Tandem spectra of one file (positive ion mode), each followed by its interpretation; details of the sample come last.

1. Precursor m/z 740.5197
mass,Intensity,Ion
184.0729,100,C5H15NO4P+
313.2732,50,C19H37O3+
599.5023,46,C39H67O4+
95.0856,9,C7H11+
203.1790,8,C15H23+
119.0855,7,C9H11+
109.1012,6,C8H13+
91.0543,6,C7H7+
133.1010,5,C10H13+
105.0699,5,C8H9+
239.2366,5,C16H31O+
330.2789,5,C22H36NO+
367.2841,4,C22H39O4+
123.1167,4,
ID: The ion is C41H75NO8P+. Likely class: Glycerophospholipids. Estimated probability 1.00. Retention time: 3091 s.

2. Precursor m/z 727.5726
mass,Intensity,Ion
544.5054,100,
668.4975,66,C36H72NNaO6P+ (C3H9N lost)
146.9816,34,C2H5NaO4P+
522.5231,8,C34H68NO2+
727.5701,6,C39H81N2NaO6P+ (precursor)
ID: C39H81N2NaO6P+; most likely C39H81N2O6P as [M+Na]+. No structure assigned. Likely class: Sphingolipids. Estimated probability 0.94. Retention time: 3024 s.

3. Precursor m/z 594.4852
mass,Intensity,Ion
104.1070,100,C5H14NO+
594.4847,43,C32H69NO6P+ (precursor)
184.0730,17,C5H15NO4P+
124.9997,3,
ID: The ion is C32H69NO6P+. Likely class: Glycerophospholipids. Estimated probability 1.00. Retention time: 2879 s.

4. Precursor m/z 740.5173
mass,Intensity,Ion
184.0730,100,C5H15NO4P+
599.5026,14,C39H67O4+
95.0856,12,C7H11+
109.1012,8,C8H13+
263.2367,5,C18H31O+
123.1169,5,C9H15+
124.9998,5,C2H6O4P+
121.1012,4,
93.0700,4,
306.2786,4,
107.0856,4,
133.1012,3,
337.2734,3,
ID: The ion is C41H75NO8P+. Likely class: Glycerophospholipids. Estimated probability 1.00. Retention time: 2955 s.

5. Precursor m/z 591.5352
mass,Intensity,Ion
591.5331,100,C38H71O4+ (precursor)
95.0856,87,C7H11+
109.1012,62,C8H13+
97.1013,45,C7H13+
123.1166,32,C9H15+
121.1011,28,C9H13+
135.1166,28,C10H15+
111.1166,19,C8H15+
149.1321,15,C11H17+
265.2522,14,C18H33O+
137.1325,14,C10H17+
107.0855,10,C8H11+
279.2679,10,C19H35O+
93.0699,9,C7H9+
ID: C38H71O4+; most likely C38H72O5 as [M+H-H2O]+. No structure assigned. Likely class: Glycerolipids. Estimated probability 0.94. Retention time: 2866 s.

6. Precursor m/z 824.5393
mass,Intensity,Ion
222.0134,100,C4H10NNaO6P+
120.9661,16,
603.5339,13,
625.5160,9,
124.0369,5,C4H7NNaO2+
184.0729,4,
ID: C43H80NNaO10P+; most likely C43H80NO10P as [M+Na]+. No structure assigned. Likely class: Glycerophospholipids. Estimated probability 0.96. Retention time: 2944 s.
Structure candidates for C43H80NO10P [M+Na]+, most likely first: 25% CCCCCCCCC=CCCCCCCCC(=O)OCC(COP(=O)(O)OCC(N)C(=O)OC)OC(=O)CCCCCCCC=CCCCCCCCC; 5% CCCCCCCCC=CCCCCCCCC(=O)OCC(COP(=O)(O)OCCNCC(=O)O)OC(=O)CCCCCCCC=CCCCCCCCC (in silico); 70% something else

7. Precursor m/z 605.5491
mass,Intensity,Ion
605.5496,100,C39H73O4+ (precursor)
95.0856,47,C7H11+
109.1012,33,C8H13+
97.1013,25,C7H13+
265.2521,19,C18H33O+
135.1168,18,C10H15+
123.1168,17,C9H15+
121.1012,16,C9H13+
111.1168,14,C8H15+
149.1324,10,C11H17+
247.2418,9,C18H31+
137.1324,7,C10H17+
267.2677,7,C18H35O+
107.0855,6,C8H11+
ID: C39H73O4+; most likely C39H74O5 as [M+H-H2O]+. No structure assigned. Likely class: Glycerolipids. Estimated probability 0.95. Retention time: 3043 s.

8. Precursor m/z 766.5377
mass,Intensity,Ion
625.5176,100,C41H69O4+
339.2887,93,C21H39O3+
184.0728,44,C5H15NO4P+
203.1790,18,C15H23+
95.0856,16,C7H11+
265.2519,15,C18H33O+
119.0854,12,C9H11+
121.1011,11,C9H13+
135.1165,10,C10H15+
133.1011,10,C10H13+
330.2784,10,C22H36NO+
91.0543,9,C7H7+
109.1011,9,C8H13+
105.0699,9,C8H9+
ID: The ion is C43H77NO8P+. Likely class: Glycerophospholipids. Estimated probability 1.00. Retention time: 3129 s.

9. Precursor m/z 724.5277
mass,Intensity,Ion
361.2729,100,C23H37O3+
364.2603,45,C18H39NO4P+
266.2837,32,C18H36N+
203.1790,27,C15H23+
119.0854,24,C9H11+
129.0545,20,C6H9O3+
133.1009,19,C10H13+
95.0855,19,C7H11+
91.0542,18,C7H7+
121.1010,17,C9H13+
105.0698,16,C8H9+
93.0698,16,C7H9+
107.0855,13,C8H11+
131.0853,12,C10H11+
ID: The ion is C41H75NO7P+. Likely class: Glycerophospholipids. Estimated probability 1.00. Retention time: 3247 s.

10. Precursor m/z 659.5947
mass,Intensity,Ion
659.5956,100,C43H79O4+ (precursor)
95.0855,96,C7H11+
109.1012,68,C8H13+
97.1012,29,C7H13+
123.1166,29,C9H15+
121.1010,23,C9H13+
135.1166,22,C10H15+
111.1167,17,C8H15+
137.1323,15,C10H17+
107.0855,14,C8H11+
93.0699,14,C7H9+
125.0959,11,C8H13O+
175.1478,9,C13H19+
267.2674,9,C18H35O+
ID: C43H79O4+; most likely C43H80O5 as [M+H-H2O]+. No structure assigned. Likely class: Glycerolipids. Estimated probability 0.93. Retention time: 3256 s.

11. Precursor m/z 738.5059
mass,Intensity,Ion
597.4871,100,C39H65O4+
311.2579,93,C19H35O3+
184.0730,52,C5H15NO4P+
640.4433,28,C36H65O7P+•
203.1792,15,C15H23+
237.2210,14,C16H29O+
95.0856,14,C7H11+
121.1012,14,C9H13+
135.1168,11,C10H15+
119.0855,11,C9H11+
91.0543,9,C7H7+
133.1010,9,C10H13+
330.2791,8,C22H36NO+
105.0699,8,C8H9+
ID: The ion is C41H73NO8P+. Likely class: Glycerophospholipids. Estimated probability 1.00. Retention time: 2845 s.

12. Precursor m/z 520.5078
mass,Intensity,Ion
265.2716,100,
264.2683,93,C18H34N+
283.2823,21,
282.2787,18,C18H36NO+
252.2685,13,C17H34N+
253.2718,13,
503.5007,3,
ID: Cer 18:1;O2/16:0, C34H67NO3, [M+H-H2O]+; ceramide by its class-specific fragments. Double-bond positions are not determined. Retention time: 3247 s.

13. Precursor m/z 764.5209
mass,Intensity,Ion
184.0731,100,C5H15NO4P+
667.4557,32,
95.0856,15,C7H11+
327.1558,15,C13H28O7P+
185.0767,13,
91.0544,10,C7H7+
582.4298,9,
119.0855,9,C9H11+
109.1013,8,C8H13+
93.0700,8,C7H9+
337.2737,8,C21H37O3+
133.1012,8,C10H13+
105.0699,8,C8H9+
338.2768,7,
ID: The ion is C43H75NO8P+. Likely class: Glycerophospholipids. Estimated probability 0.99. Retention time: 2945 s.

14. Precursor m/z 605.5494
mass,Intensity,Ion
605.5493,100,C39H73O4+ (precursor)
95.0856,76,C7H11+
109.1012,57,C8H13+
97.1012,38,C7H13+
135.1167,32,C10H15+
121.1011,32,C9H13+
123.1168,30,C9H15+
265.2522,27,C18H33O+
111.1168,24,C8H15+
247.2413,12,C18H31+
149.1323,12,C11H17+
137.1323,12,C10H17+
267.2676,11,C18H35O+
107.0855,11,C8H11+
ID: C39H73O4+; most likely C39H74O5 as [M+H-H2O]+. No structure assigned. Likely class: Glycerolipids. Estimated probability 0.95. Retention time: 3107 s.

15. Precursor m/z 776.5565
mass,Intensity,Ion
387.2890,100,C25H39O3+
184.0728,77,C5H15NO4P+
390.2759,19,C20H41NO4P+
292.2994,13,C20H38N+
198.0883,8,C6H17NO4P+
93.0700,7,C7H9+
95.0854,6,C7H11+
121.1009,5,C9H13+
91.0543,5,C7H7+
131.0853,5,C10H11+
119.0852,5,C9H11+
133.1013,4,C10H13+
105.0701,4,
145.1013,4,
ID: The ion is C45H79NO7P+. Likely class: Glycerophospholipids. Estimated probability 1.00. Retention time: 3257 s.

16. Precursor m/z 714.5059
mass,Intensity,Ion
184.0729,100,C5H15NO4P+
573.4869,40,C37H65O4+
95.0856,34,C7H11+
121.1011,22,C9H13+
109.1012,20,C8H13+
135.1167,19,C10H15+
123.1167,16,C9H15+
93.0699,14,C7H9+
237.2207,11,C16H29O+
97.1012,11,C7H13+
107.0855,11,C8H11+
137.1323,10,C10H17+
149.1322,10,C11H17+
306.2787,10,C20H36NO+
ID: The ion is C39H73NO8P+. Likely class: Glycerophospholipids. Estimated probability 0.98. Retention time: 2878 s.

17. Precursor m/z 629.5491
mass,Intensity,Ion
629.5495,100,C41H73O4+ (precursor)
95.0856,76,C7H11+
109.1013,50,C8H13+
121.1012,37,C9H13+
135.1168,30,C10H15+
97.1013,28,C7H13+
123.1169,27,C9H15+
265.2522,19,C18H33O+
93.0700,17,C7H9+
107.0857,16,C8H11+
149.1322,15,C11H17+
111.1166,10,C8H15+
147.1167,8,C11H15+
247.2417,8,C18H31+
ID: Ion formula probably C41H73O4+. Retention time: 2850 s.

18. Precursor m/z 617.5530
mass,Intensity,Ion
617.5499,100,C40H73O4+ (precursor)
95.0856,61,C7H11+
109.1012,44,C8H13+
123.1168,23,C9H15+
97.1013,23,C7H13+
121.1011,20,C9H13+
135.1167,18,C10H15+
558.3971,14,
111.1167,13,C8H15+
137.1324,12,C10H17+
93.0699,9,C7H9+
107.0855,8,C8H11+
277.2515,8,C19H33O+
149.1323,8,C11H17+
ID: The ion is C40H73O4+. Likely class: Glycerolipids. Estimated probability 0.94. Retention time: 2961 s.

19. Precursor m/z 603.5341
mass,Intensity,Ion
603.5340,100,C39H71O4+ (precursor)
95.0856,55,C7H11+
121.1011,41,C9H13+
265.2520,39,C18H33O+
109.1012,38,C8H13+
135.1167,37,C10H15+
97.1012,28,C7H13+
149.1323,18,C11H17+
123.1167,17,C9H15+
247.2416,17,C18H31+
111.1167,16,C8H15+
93.0699,11,C7H9+
107.0856,11,C8H11+
163.1478,8,C12H19+
ID: C39H71O4+; most likely C39H72O5 as [M+H-H2O]+. No structure assigned. Likely class: Glycerolipids. Estimated probability 0.96. Retention time: 2774 s.

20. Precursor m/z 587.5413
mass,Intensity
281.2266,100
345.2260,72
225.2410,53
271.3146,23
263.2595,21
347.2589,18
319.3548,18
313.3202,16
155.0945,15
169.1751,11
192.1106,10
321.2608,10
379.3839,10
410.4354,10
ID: Unknown. Retention time: 2773 s.

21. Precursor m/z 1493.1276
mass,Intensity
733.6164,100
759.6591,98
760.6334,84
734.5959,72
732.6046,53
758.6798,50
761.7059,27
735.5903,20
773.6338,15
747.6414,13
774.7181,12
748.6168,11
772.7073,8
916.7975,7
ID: No annotation. Retention time: 3066 s.

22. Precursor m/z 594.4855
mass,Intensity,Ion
104.1070,100,C5H14NO+
594.4846,31,C32H69NO6P+ (precursor)
184.0729,19,C5H15NO4P+
124.9997,4,C2H6O4P+
ID: The ion is C32H69NO6P+. Likely class: Glycerophospholipids. Estimated probability 1.00. Retention time: 2940 s.

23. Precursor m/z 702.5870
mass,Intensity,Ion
522.5234,100,C34H68NO2+
184.0729,62,C9H12O4+•
284.2943,20,C18H38NO+
540.5327,15,
302.3055,9,C18H40NO2+
256.2635,7,C16H34NO+
266.2842,6,C18H36N+
504.5147,4,C34H66NO+
ID: HexCer 34:0;O2, C40H79NO8, [M+H]+ (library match). Sum composition; the individual chains are not resolved. Compound class: hexosylceramide. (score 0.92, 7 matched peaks). Retention time: 3095 s.

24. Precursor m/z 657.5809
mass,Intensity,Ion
657.5801,100,C43H77O4+ (precursor)
95.0856,49,C7H11+
93.0699,33,C7H9+
109.1012,32,C8H13+
121.1011,28,C9H13+
107.0855,23,C8H11+
97.1012,21,C7H13+
123.1167,21,C9H15+
135.1167,20,C10H15+
205.1947,15,C15H25+
111.1167,10,C8H15+
91.0542,10,C7H7+
105.0699,9,C8H9+
119.0856,7,C9H11+
ID: C43H77O4+; most likely C43H78O5 as [M+H-H2O]+. No structure assigned. Likely class: Glycerolipids. Estimated probability 0.93. Retention time: 3158 s.

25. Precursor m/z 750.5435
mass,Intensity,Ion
387.2893,100,C25H39O3+
361.2734,44,C23H37O3+
364.2609,22,C18H39NO4P+
390.2766,20,C20H41NO4P+
119.0855,16,C9H11+
95.0856,15,C7H11+
93.0700,14,C7H9+
91.0543,13,C7H7+
266.2839,13,C18H36N+
121.1012,12,C9H13+
133.1011,12,C10H13+
292.2995,11,C20H38N+
105.0700,11,C8H9+
107.0856,11,C8H11+
ID: The ion is C43H77NO7P+. Likely class: Glycerophospholipids. Estimated probability 1.00. Retention time: 3231 s.

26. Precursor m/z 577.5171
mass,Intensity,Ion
577.5181,100,C37H69O4+ (precursor)
95.0856,75,C7H11+
109.1012,50,C8H13+
97.1012,29,C7H13+
135.1167,25,C10H15+
121.1011,25,C9H13+
123.1167,24,C9H15+
265.2520,23,C18H33O+
111.1168,15,C8H15+
239.2365,13,C16H31O+
149.1323,13,C11H17+
137.1324,11,C10H17+
247.2416,10,C18H31+
93.0698,9,C7H9+
ID: The ion is C37H69O4+. Likely class: Glycerolipids. Estimated probability 1.00. Retention time: 3270 s.

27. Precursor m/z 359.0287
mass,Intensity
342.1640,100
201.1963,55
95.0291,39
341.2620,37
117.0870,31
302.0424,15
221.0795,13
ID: Unknown. Retention time: 2861 s.

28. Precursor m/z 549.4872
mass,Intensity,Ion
549.4875,100,C35H65O4+ (precursor)
95.0856,79,C7H11+
109.1012,52,C8H13+
121.1011,38,C9H13+
135.1167,36,C10H15+
97.1012,34,C7H13+
123.1167,31,C9H15+
111.1168,20,C8H15+
237.2210,20,C16H29O+
137.1324,16,C10H17+
149.1321,14,C11H17+
239.2364,11,C16H31O+
93.0699,11,C7H9+
265.2524,11,C18H33O+
ID: C35H65O4+; most likely C35H66O5 as [M+H-H2O]+. No structure assigned. Likely class: Glycerolipids. Estimated probability 0.92. Retention time: 3062 s.

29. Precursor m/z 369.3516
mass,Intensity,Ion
369.3513,100,C27H45+ (precursor)
161.1323,17,C12H17+
147.1167,15,C11H15+
135.1168,13,C10H15+
109.1012,8,C8H13+
175.1479,8,C13H19+
243.2104,7,C18H27+
149.1324,7,C11H17+
95.0856,6,C7H11+
259.2418,6,C19H31+
215.1791,6,C16H23+
189.1636,6,C14H21+
257.2260,5,C19H29+
287.2732,5,C21H35+ (C6H10 lost)
ID: The ion is C27H45+. Likely class: Steroids and steroid derivatives. Estimated probability 1.00. Retention time: 2943 s.

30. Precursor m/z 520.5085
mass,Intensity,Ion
264.2682,100,C18H34N+
282.2787,20,C18H36NO+
252.2682,13,C17H34N+
502.4992,3,
ID: Level 3: Cer 18:1;O2/16:0 | C34H67NO3 | [M+H-H2O]+. Double-bond positions are not determined. Retention time: 3004 s.

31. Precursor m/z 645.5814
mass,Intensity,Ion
95.0856,100,C7H11+
109.1012,58,C8H13+
123.1168,24,C9H15+
121.1011,24,C9H13+
97.1013,22,C7H13+
93.0699,18,C7H9+
107.0854,17,C8H11+
135.1166,13,C10H15+
137.1324,9,C10H17+
147.1168,8,C11H15+
133.1010,8,C10H13+
111.1168,7,C8H15+
119.0854,6,C9H11+
125.0960,6,C8H13O+
ID: C42H77O4+; most likely C42H78O5 as [M+H-H2O]+. No structure assigned. Likely class: Glycerolipids. Estimated probability 0.94. Retention time: 3170 s.

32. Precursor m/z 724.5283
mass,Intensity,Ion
361.2738,100,C23H37O3+
364.2613,33,
266.2842,21,C18H36N+
121.1012,16,C9H13+
129.0547,15,C6H9O3+
95.0857,15,C7H11+
335.2581,14,C21H35O3+
93.0700,12,C7H9+
109.1013,12,C8H13+
107.0857,11,C8H11+
119.0857,11,C9H11+
133.1012,11,C10H13+
203.1792,8,C15H23+
135.1169,8,C10H15+
ID: The ion is C41H75NO7P+. Likely class: Glycerophospholipids. Estimated probability 1.00. Retention time: 3187 s.

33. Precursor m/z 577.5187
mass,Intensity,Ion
95.0855,100,C7H11+
109.1012,62,C8H13+
121.1011,46,C9H13+
97.1012,39,C7H13+
135.1166,38,C10H15+
123.1167,27,C9H15+
93.0699,19,C7H9+
107.0854,17,C8H11+
149.1322,17,C11H17+
111.1168,17,C8H15+
137.1324,11,C10H17+
577.5157,11,C37H69O4+ (precursor)
265.2522,6,C18H33O+
111.0800,5,C7H11O+
ID: The ion is C37H69O4+. Likely class: Glycerolipids. Estimated probability 1.00. Retention time: 2852 s.

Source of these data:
Sample origin: Homo sapiens
MS platform: LTQ Orbitrap Velos
Study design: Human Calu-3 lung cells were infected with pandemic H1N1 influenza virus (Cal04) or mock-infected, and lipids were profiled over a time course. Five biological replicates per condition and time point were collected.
Material: cultured lung cells, lipid extract
Strain: Calu-3
Time: 36 h
Treatment: pandemic H1N1 influenza virus (Cal04)
Method: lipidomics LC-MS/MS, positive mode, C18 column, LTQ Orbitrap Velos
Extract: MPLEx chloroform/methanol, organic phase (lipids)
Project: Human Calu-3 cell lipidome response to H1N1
